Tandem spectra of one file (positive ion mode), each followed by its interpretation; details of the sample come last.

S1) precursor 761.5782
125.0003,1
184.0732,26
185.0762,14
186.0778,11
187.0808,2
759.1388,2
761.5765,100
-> Unknown. RT = 6.2 min

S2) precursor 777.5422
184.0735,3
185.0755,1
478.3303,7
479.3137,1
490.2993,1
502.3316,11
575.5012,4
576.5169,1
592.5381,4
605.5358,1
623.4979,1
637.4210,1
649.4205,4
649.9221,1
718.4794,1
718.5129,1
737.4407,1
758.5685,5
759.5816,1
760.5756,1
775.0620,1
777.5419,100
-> No confident match or formula. RT = 6.2 min

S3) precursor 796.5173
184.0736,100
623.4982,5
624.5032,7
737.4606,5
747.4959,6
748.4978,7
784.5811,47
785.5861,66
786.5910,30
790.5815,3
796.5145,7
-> No annotation. RT = 6.3 min

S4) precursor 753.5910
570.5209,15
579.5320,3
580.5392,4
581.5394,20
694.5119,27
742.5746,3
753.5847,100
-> Not annotated. RT = 6.5 min

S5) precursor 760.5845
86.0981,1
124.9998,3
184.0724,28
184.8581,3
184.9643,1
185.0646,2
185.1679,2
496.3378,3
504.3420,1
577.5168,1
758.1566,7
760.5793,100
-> PC 34:1, C42H82NO8P, [M+H]+; phosphatidylcholine by its class-specific fragments. RT = 6.5 min.
Peak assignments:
  m/z 124.9998 C2H6O4P+
  m/z 184.0724 C5H15NO4P+
  m/z 496.3378 C24H51NO7P+
  m/z 760.5793 C42H83NO8P+ (precursor)

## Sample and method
Source: Homo sapiens
Study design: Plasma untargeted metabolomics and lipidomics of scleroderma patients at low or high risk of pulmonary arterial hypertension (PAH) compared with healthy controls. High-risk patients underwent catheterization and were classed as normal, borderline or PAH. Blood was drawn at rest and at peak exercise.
Run details: clinical group: scleroderma, low risk of PAH; material: plasma; treatment: rest; method: reversed-phase LC-MS, positive mode, QTOF
Data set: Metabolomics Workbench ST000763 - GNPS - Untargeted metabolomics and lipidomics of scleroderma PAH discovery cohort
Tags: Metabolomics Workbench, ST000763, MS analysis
